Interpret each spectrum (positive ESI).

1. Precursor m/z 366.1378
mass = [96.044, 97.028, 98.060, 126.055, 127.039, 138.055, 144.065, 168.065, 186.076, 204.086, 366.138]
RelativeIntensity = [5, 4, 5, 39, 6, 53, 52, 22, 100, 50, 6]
annotation = ["C5H6NO+", "C5H5O2+", "C5H8NO+", "C6H8NO2+", "C6H7O3+", "C7H8NO2+", "C6H10NO3+", "C8H10NO3+", "C8H12NO4+", "C8H14NO5+", "precursor"]
Ion formula C14H24NO10+; adduct and structure open. Likely class: Organooxygen compounds. Estimated probability 1.00. Retention 2745 s.

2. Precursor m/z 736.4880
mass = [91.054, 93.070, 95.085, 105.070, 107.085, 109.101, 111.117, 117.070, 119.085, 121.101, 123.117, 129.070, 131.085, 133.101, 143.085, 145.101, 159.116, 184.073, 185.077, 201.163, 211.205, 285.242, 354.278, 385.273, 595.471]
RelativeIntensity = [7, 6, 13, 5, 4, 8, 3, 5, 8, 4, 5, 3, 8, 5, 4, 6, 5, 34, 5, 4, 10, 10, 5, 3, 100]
annotation = ["C7H7+", "C7H9+", "C7H11+", "C8H9+", "C8H11+", "C8H13+", "", "C9H9+", "C9H11+", "", "C9H15+", "", "C10H11+", "C10H13+", "", "C11H13+", "C12H15+", "C5H15NO4P+", "", "", "C14H27O+", "C17H33O3+", "", "", "C39H63O4+"]
Ion formula C41H71NO8P+; adduct and structure open. Likely class: Glycerophospholipids. Estimated probability 1.00. Retention 2796 s.

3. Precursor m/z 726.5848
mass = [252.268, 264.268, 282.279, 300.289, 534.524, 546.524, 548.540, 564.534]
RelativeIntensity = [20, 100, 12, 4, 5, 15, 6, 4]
annotation = ["C17H34N+", "C18H34N+", "C18H36NO+", "C18H38NO2+", "C35H68NO2+", "C36H68NO2+", "C36H70NO2+", ""]
Level 3: HexCer 18:1;O2/18:1 | C42H79NO8 | [M+H]+. Double-bond positions are not determined. Retention 2797 s.

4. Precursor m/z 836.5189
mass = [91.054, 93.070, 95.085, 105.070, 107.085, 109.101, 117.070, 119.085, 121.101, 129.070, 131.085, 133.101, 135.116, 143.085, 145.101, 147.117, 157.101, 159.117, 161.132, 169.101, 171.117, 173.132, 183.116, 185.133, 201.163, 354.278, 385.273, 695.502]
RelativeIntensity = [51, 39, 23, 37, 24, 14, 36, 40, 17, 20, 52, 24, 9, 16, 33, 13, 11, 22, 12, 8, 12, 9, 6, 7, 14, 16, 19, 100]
annotation = ["C7H7+", "C7H9+", "C7H11+", "C8H9+", "C8H11+", "C8H13+", "C9H9+", "C9H11+", "C9H13+", "C10H9+", "C10H11+", "C10H13+", "C10H15+", "C11H11+", "C11H13+", "C11H15+", "C12H13+", "C12H15+", "C12H17+", "C13H13+", "C13H15+", "C13H17+", "C14H15+", "C14H17+", "C15H21+", "C24H36NO+", "C25H37O3+", "C47H67O4+"]
PE 44:12, C49H74NO8P, [M+H]+; phosphatidylethanolamine by its class-specific fragments. Retention 2834 s.

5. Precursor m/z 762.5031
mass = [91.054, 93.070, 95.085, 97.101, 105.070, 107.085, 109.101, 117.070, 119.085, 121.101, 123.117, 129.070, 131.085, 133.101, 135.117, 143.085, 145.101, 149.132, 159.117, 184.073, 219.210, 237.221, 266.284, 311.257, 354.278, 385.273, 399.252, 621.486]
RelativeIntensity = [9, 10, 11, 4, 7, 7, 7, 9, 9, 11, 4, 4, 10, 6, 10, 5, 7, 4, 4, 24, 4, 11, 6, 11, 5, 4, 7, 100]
annotation = ["C7H7+", "C7H9+", "C7H11+", "C7H13+", "C8H9+", "C8H11+", "C8H13+", "C9H9+", "C9H11+", "C9H13+", "C9H15+", "C10H9+", "C10H11+", "C10H13+", "C10H15+", "C11H11+", "C11H13+", "C11H17+", "C12H15+", "C5H15NO4P+", "C16H27+", "C16H29O+", "C18H36N+", "C19H35O3+", "C24H36NO+", "C25H37O3+", "C25H35O4+", "C41H65O4+"]
Ion formula C43H73NO8P+; adduct and structure open. Likely class: Glycerophospholipids. Estimated probability 1.00. Retention 2846 s.

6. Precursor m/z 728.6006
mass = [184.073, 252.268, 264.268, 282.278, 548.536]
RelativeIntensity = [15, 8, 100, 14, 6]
annotation = ["", "C17H34N+", "C18H34N+", "C18H36NO+", ""]
Level 3: HexCer 18:1;O2/18:0 | C42H81NO8 | [M+H]+. Double-bond positions are not determined. Retention 2878 s.

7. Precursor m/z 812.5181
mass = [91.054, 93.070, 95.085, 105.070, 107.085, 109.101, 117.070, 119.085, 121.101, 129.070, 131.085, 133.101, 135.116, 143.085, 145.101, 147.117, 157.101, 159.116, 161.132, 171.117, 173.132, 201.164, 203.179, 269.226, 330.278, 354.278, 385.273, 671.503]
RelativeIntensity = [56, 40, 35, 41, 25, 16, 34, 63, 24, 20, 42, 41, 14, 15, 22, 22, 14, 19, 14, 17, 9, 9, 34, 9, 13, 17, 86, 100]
annotation = ["C7H7+", "C7H9+", "C7H11+", "C8H9+", "C8H11+", "C8H13+", "C9H9+", "C9H11+", "C9H13+", "C10H9+", "C10H11+", "C10H13+", "C10H15+", "C11H11+", "C11H13+", "C11H15+", "C12H13+", "C12H15+", "C12H17+", "C13H15+", "C13H17+", "C15H21+", "C15H23+", "C20H29+", "C22H36NO+", "", "C25H37O3+", "C45H67O4+"]
Ion formula C47H75NO8P+; adduct and structure open. Likely class: Glycerophospholipids. Estimated probability 1.00. Retention 2890 s.

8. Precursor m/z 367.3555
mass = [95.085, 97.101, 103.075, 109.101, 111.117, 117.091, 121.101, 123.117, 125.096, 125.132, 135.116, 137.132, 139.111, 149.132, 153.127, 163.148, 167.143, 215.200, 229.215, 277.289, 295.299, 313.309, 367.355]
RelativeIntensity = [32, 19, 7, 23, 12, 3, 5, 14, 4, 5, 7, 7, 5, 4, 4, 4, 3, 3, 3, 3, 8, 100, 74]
annotation = ["C7H11+", "C7H13+", "C5H11O2+", "C8H13+", "C8H15+", "", "C9H13+", "C9H15+", "", "C9H17+", "C10H15+", "C10H17+", "C9H15O+", "C11H17+", "C10H17O+", "C12H19+", "", "", "", "", "C20H39O+ (loss of C4H8O)", "C20H41O2+ (loss of C4H6)", "precursor"]
Ion formula C24H47O2+; adduct and structure open. Likely class: Fatty Acyls. Estimated probability 0.92. Retention 2895 s.

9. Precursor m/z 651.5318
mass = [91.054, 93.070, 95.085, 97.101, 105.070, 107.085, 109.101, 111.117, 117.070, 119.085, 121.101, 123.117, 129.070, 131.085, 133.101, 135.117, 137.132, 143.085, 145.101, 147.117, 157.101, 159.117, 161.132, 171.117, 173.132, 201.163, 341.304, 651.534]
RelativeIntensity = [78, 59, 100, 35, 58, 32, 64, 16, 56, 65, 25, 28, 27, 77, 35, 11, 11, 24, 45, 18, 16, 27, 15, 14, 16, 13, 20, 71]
annotation = ["C7H7+", "C7H9+", "C7H11+", "C7H13+", "C8H9+", "C8H11+", "C8H13+", "C8H15+", "C9H9+", "C9H11+", "C9H13+", "C9H15+", "C10H9+", "C10H11+", "C10H13+", "C10H15+", "C10H17+", "C11H11+", "C11H13+", "C11H15+", "C12H13+", "C12H15+", "C12H17+", "C13H15+", "C13H17+", "C15H21+", "C21H41O3+", "precursor"]
Ion formula C43H71O4+; adduct and structure open. Likely class: Glycerolipids. Estimated probability 0.97. Retention 2921 s.

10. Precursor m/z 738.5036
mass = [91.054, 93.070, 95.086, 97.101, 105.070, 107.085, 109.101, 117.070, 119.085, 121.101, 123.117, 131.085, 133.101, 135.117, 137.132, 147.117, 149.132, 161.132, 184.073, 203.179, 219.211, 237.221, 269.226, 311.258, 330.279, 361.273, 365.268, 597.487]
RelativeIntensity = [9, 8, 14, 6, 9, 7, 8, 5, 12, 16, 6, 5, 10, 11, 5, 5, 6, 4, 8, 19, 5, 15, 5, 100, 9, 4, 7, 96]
annotation = ["C7H7+", "C7H9+", "C7H11+", "C7H13+", "C8H9+", "C8H11+", "C8H13+", "C9H9+", "C9H11+", "C9H13+", "C9H15+", "C10H11+", "C10H13+", "C10H15+", "C10H17+", "C11H15+", "C11H17+", "", "C5H15NO4P+", "C15H23+", "C16H27+", "C16H29O+", "C20H29+", "C19H35O3+", "C22H36NO+", "", "C22H37O4+", "C39H65O4+"]
Ion formula C41H73NO8P+; adduct and structure open. Likely class: Glycerophospholipids. Estimated probability 1.00. Retention 2922 s.

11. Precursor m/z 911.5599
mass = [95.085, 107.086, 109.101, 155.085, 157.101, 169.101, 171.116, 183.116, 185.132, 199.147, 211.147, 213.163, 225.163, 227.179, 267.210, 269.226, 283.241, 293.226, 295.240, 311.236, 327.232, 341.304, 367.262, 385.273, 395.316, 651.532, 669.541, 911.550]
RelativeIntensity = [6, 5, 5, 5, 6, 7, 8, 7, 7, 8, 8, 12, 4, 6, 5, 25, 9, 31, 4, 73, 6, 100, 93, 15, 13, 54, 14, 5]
annotation = ["C7H11+", "C8H11+", "C8H13+", "C12H11+", "C12H13+", "C13H13+", "C13H15+", "C14H15+", "C14H17+", "C15H19+", "C16H19+", "C16H21+", "C17H21+", "C17H23+", "C20H27+", "C20H29+", "C21H31+", "C22H29+", "", "C22H31O+", "C22H31O2+", "C21H41O3+", "", "C25H37O3+", "C24H43O4+", "", "", ""]
Likely formula C49H83O13P ([M+H]+, ion C49H84O13P+). Likely class: Glycerophospholipids. Estimated probability 0.93. Retention 2922 s.

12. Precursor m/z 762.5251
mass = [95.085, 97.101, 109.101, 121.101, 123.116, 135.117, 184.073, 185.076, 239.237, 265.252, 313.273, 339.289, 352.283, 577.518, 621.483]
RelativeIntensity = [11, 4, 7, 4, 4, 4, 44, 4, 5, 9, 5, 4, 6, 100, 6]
annotation = ["C7H11+", "C7H13+", "C8H13+", "C9H13+", "", "", "", "", "C16H31O+", "C18H33O+", "C19H37O3+", "", "C21H38NO3+", "C37H69O4+", "C34H70O7P+"]
PS 34:1, C40H76NO10P, [M+H]+; phosphatidylserine by its class-specific fragments. Retention 2926 s.

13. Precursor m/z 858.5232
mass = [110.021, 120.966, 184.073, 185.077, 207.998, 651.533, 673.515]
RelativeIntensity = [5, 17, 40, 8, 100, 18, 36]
annotation = ["C3H5NNaO2+", "", "", "", "C3H8NNaO6P+", "", ""]
Likely formula C46H78NO10P ([M+Na]+, ion C46H78NNaO10P+). Likely class: Glycerophospholipids. Estimated probability 0.98. Retention 2933 s.

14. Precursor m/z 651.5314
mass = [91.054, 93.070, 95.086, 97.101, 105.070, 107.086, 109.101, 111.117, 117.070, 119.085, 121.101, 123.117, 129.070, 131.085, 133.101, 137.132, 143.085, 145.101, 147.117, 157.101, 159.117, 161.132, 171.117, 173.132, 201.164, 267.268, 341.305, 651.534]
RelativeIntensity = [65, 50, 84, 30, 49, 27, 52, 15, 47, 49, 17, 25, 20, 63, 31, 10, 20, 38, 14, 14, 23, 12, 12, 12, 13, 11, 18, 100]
annotation = ["C7H7+", "C7H9+", "C7H11+", "C7H13+", "C8H9+", "C8H11+", "C8H13+", "C8H15+", "C9H9+", "C9H11+", "C9H13+", "C9H15+", "C10H9+", "C10H11+", "C10H13+", "C10H17+", "C11H11+", "C11H13+", "C11H15+", "C12H13+", "C12H15+", "C12H17+", "C13H15+", "C13H17+", "C15H21+", "C18H35O+", "C21H41O3+", "precursor"]
Likely formula C43H72O5 ([M+H-H2O]+, ion C43H71O4+). Likely class: Glycerolipids. Estimated probability 0.95. Retention 2982 s.

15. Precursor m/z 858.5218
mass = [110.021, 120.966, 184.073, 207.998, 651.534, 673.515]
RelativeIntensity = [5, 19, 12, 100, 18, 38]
annotation = ["C3H5NNaO2+", "", "", "C3H8NNaO6P+", "", ""]
Likely formula C46H78NO10P ([M+Na]+, ion C46H78NNaO10P+). Likely class: Glycerophospholipids. Estimated probability 0.98. Retention 3009 s.

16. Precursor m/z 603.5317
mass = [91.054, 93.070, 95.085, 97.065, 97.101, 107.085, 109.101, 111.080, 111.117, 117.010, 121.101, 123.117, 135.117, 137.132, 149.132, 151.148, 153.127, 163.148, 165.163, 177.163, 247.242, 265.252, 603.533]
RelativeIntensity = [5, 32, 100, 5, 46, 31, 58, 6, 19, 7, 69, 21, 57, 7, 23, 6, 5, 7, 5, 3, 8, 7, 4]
annotation = ["C7H7+", "C7H9+", "C7H11+", "C6H9O+", "C7H13+", "C8H11+", "C8H13+", "C7H11O+", "C8H15+", "", "C9H13+", "C9H15+", "C10H15+", "C10H17+", "C11H17+", "C11H19+", "C10H17O+", "C12H19+", "C12H21+", "", "C18H31+", "C18H33O+", "precursor"]
Likely formula C39H72O5 ([M+H-H2O]+, ion C39H71O4+). Likely class: Glycerolipids. Estimated probability 0.96. Retention 3014 s.

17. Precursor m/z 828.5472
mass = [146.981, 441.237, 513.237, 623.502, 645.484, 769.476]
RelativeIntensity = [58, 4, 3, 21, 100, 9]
annotation = ["C2H5NaO4P+", "", "", "", "", "C43H71NaO8P+ (loss of C3H9N)"]
Likely formula C46H80NO8P ([M+Na]+, ion C46H80NNaO8P+). Likely class: Glycerophospholipids. Estimated probability 0.98. Retention 3015 s.

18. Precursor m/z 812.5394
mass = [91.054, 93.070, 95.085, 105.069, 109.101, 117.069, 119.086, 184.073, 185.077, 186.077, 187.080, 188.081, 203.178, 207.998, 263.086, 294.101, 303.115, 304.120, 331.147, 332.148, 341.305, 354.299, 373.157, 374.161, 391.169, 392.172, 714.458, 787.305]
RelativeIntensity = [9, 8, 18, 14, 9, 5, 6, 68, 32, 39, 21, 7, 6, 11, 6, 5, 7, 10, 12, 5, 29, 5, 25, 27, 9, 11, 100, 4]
annotation = ["C7H7+", "C7H9+", "C7H11+", "C8H9+", "C8H13+", "", "C9H11+", "C5H15NO4P+", "", "", "", "", "", "", "C21H11+", "", "", "", "C26H19+", "", "C21H41O3+", "C21H40NO3+", "", "C20H24NO6+", "C28H23O2+", "", "C42H67O7P+•", ""]
Likely formula C44H78NO10P ([M+H]+, ion C44H79NO10P+). Likely class: Glycerophospholipids. Estimated probability 0.95. Retention 3026 s.

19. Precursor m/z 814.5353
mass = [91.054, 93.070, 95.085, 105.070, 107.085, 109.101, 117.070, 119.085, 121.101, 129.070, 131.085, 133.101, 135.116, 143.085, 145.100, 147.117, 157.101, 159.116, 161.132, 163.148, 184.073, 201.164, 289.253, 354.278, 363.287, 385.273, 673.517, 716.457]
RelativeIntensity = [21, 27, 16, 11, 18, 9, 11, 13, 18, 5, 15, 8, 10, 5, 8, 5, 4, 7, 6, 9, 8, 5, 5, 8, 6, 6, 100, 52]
annotation = ["C7H7+", "C7H9+", "C7H11+", "C8H9+", "C8H11+", "C8H13+", "C9H9+", "C9H11+", "C9H13+", "C10H9+", "C10H11+", "C10H13+", "C10H15+", "C11H11+", "C11H13+", "C11H15+", "C12H13+", "C12H15+", "C12H17+", "C12H19+", "C5H15NO4P+", "C15H21+", "C20H33O+", "", "C23H39O3+", "C25H37O3+", "C45H69O4+", "C45H65O5P+•"]
Ion formula C47H77NO8P+; adduct and structure open. Likely class: Glycerophospholipids. Estimated probability 0.99. Retention 3032 s.

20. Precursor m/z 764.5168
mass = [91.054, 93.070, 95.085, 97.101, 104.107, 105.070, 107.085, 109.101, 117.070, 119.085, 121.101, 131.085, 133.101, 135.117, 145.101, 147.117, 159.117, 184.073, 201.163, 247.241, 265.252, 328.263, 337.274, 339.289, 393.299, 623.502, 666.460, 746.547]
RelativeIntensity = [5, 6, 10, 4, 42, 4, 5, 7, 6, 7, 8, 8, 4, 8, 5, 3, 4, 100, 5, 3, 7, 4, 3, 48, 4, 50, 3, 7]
annotation = ["C7H7+", "C7H9+", "C7H11+", "", "C5H14NO+", "C8H9+", "C8H11+", "C8H13+", "C9H9+", "C9H11+", "C9H13+", "C10H11+", "C10H13+", "C10H15+", "C11H13+", "", "C12H15+", "C5H15NO4P+", "C15H21+", "", "C18H33O+", "C22H34NO+", "", "C21H39O3+", "", "C41H67O4+", "", ""]
Ion formula C43H75NO8P+; adduct and structure open. Likely class: Glycerophospholipids. Estimated probability 0.98. Retention 3035 s.

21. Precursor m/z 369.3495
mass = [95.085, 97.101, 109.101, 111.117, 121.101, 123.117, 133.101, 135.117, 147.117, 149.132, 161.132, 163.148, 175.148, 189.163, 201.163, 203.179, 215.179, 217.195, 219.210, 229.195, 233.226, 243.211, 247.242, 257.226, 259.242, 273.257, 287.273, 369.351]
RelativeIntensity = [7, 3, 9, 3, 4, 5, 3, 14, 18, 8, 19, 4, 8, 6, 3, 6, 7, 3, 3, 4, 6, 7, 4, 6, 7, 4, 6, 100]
annotation = ["C7H11+", "C7H13+", "C8H13+", "C8H15+", "C9H13+", "C9H15+", "C10H13+", "C10H15+", "C11H15+", "C11H17+", "C12H17+", "C12H19+", "C13H19+", "C14H21+", "C15H21+", "C15H23+", "C16H23+", "C16H25+", "C16H27+", "C17H25+", "C17H29+", "C18H27+", "C18H31+", "C19H29+", "C19H31+", "C20H33+ (loss of C7H12)", "C21H35+ (loss of C6H10)", "precursor"]
Ion formula C27H45+; adduct and structure open. Likely class: Steroids and steroid derivatives. Estimated probability 1.00. Retention 3038 s.

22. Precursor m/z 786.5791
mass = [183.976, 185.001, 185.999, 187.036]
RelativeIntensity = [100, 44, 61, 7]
Unknown. Retention 3079 s.

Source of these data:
Sample origin: Mus musculus
Acquired on: LTQ Orbitrap Velos
Preparation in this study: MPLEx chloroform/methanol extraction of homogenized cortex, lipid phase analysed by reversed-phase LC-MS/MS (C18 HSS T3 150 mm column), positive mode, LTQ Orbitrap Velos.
Material: brain cortex
Treatment: wild-type West Nile virus
Extract: MPLEx chloroform/methanol, lipid phase
Time: 4 days
Method: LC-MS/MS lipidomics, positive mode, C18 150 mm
Strain: C57BL/6J
Title: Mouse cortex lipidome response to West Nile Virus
Keywords: omics, lipidomics, WNV
